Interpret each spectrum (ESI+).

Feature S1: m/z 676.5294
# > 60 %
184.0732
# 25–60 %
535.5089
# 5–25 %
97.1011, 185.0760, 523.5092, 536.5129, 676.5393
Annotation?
The ion is C37H75NO7P+. Likely class: Glycerophospholipids. It comes off at 16.3 min.
Peak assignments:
  m/z 535.5089 C35H67O3+ loss of C2H8NO4P
  m/z 523.5092 C34H67O3+ loss of C3H8NO4P
  m/z 184.0732 C5H15NO4P+
  m/z 97.1011 C7H13+

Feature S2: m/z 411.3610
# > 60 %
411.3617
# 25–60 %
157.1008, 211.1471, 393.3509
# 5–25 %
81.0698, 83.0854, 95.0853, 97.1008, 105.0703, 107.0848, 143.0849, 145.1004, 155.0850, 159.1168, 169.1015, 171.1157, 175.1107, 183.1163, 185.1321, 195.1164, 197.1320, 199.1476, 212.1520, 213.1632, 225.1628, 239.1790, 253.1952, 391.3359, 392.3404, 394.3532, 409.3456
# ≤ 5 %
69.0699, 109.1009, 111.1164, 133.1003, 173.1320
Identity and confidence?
The ion is C29H47O+. Likely class: Steroids and steroid derivatives. It comes off at 16.9 min.
Peak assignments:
  m/z 411.3617 C29H47O+ (precursor)
  m/z 393.3509 C29H45+ loss of H2O
  m/z 253.1952 C19H25+ loss of C10H22O
  m/z 239.1790 C18H23+ loss of C11H24O
  m/z 225.1628 C17H21+ loss of C12H26O
  m/z 213.1632 C16H21+ loss of C13H26O
  m/z 211.1471 C16H19+
  m/z 199.1476 C15H19+
  m/z 197.1320 C15H17+
  m/z 195.1164 C15H15+
  m/z 185.1321 C14H17+
  m/z 183.1163 C14H15+
  m/z 175.1107 C12H15O+
  m/z 173.1320 C13H17+
  m/z 171.1157 C13H15+
  m/z 169.1015 C13H13+
  m/z 159.1168 C12H15+
  m/z 157.1008 C12H13+
  m/z 155.0850 C12H11+
  m/z 145.1004 C11H13+
  m/z 143.0849 C11H11+
  m/z 133.1003 C10H13+
  m/z 111.1164 C8H15+
  m/z 109.1009 C8H13+
  m/z 107.0848 C8H11+
  m/z 105.0703 C8H9+
  m/z 97.1008 C7H13+
  m/z 95.0853 C7H11+
  m/z 83.0854 C6H11+
  m/z 81.0698 C6H9+
  m/z 69.0699 C5H9+

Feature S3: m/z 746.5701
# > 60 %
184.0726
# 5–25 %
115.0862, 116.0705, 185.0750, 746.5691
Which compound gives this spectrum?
[M+H]+ of PC 33:1, C41H80NO8P. It comes off at 17.6 min.
Peak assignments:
  m/z 746.5691 C41H81NO8P+ (precursor)
  m/z 184.0726 C5H15NO4P+
  m/z 116.0705 C5H10NO2+

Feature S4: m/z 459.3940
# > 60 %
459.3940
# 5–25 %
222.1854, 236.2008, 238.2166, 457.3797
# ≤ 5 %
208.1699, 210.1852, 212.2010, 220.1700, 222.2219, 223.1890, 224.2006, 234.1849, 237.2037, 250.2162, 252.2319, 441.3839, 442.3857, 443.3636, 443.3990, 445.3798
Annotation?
Likely formula C29H50N2O2 ([M+H]+, ion C29H51N2O2+). It comes off at 21.7 min.
Peak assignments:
  m/z 459.3940 C29H51N2O2+ (precursor)
  m/z 445.3798 C28H49N2O2+ loss of CH2
  m/z 443.3636 C28H47N2O2+ loss of CH4
  m/z 441.3839 C29H49N2O+ loss of H2O
  m/z 252.2319 C16H30NO+
  m/z 250.2162 C16H28NO+
  m/z 238.2166 C15H28NO+
  m/z 236.2008 C15H26NO+
  m/z 234.1849 C15H24NO+
  m/z 224.2006 C14H26NO+
  m/z 222.2219 C15H28N+
  m/z 222.1854 C14H24NO+
  m/z 220.1700 C14H22NO+
  m/z 212.2010 C13H26NO+
  m/z 210.1852 C13H24NO+
  m/z 208.1699 C13H22NO+

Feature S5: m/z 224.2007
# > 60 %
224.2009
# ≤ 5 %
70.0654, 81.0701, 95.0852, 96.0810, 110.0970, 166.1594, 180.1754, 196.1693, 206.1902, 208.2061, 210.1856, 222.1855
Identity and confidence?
The ion is C14H26NO+. It comes off at 21.7 min.
Peak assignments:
  m/z 224.2009 C14H26NO+ (precursor)
  m/z 210.1856 C13H24NO+ loss of CH2
  m/z 206.1902 C14H24N+ loss of H2O
  m/z 196.1693 C12H22NO+ loss of C2H4
  m/z 180.1754 C12H22N+ loss of C2H4O
  m/z 166.1594 C11H20N+ loss of C3H6O
  m/z 110.0970 C7H12N+ loss of C7H14O
  m/z 96.0810 C6H10N+ loss of C8H16O
  m/z 95.0852 C7H11+ loss of C7H15NO
  m/z 81.0701 C6H9+ loss of C8H17NO
  m/z 70.0654 C4H8N+ loss of C10H18O

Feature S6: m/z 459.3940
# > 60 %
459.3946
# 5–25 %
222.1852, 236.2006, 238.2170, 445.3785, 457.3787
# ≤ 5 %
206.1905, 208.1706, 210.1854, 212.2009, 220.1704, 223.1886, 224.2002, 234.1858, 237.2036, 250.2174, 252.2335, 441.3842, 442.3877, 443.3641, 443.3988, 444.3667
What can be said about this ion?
Likely formula C29H50N2O2 ([M+H]+, ion C29H51N2O2+). It comes off at 21.7 min.
Peak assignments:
  m/z 459.3946 C29H51N2O2+ (precursor)
  m/z 445.3785 C28H49N2O2+ loss of CH2
  m/z 443.3641 C28H47N2O2+ loss of CH4
  m/z 441.3842 C29H49N2O+ loss of H2O
  m/z 252.2335 C16H30NO+
  m/z 250.2174 C16H28NO+
  m/z 238.2170 C15H28NO+
  m/z 236.2006 C15H26NO+
  m/z 234.1858 C15H24NO+
  m/z 224.2002 C14H26NO+
  m/z 222.1852 C14H24NO+
  m/z 220.1704 C14H22NO+
  m/z 212.2009 C13H26NO+
  m/z 210.1854 C13H24NO+
  m/z 208.1706 C13H22NO+
  m/z 206.1905 C14H24N+

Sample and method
Organism or sample type: Xestospongia (sponge)
Sample: setting: Solomon Islands; extract: dichloromethane-methanol (1:1); material: frozen sponge tissue; method: C18 reversed phase, positive ESI, Bruker ImpactII Qq-TOF
Data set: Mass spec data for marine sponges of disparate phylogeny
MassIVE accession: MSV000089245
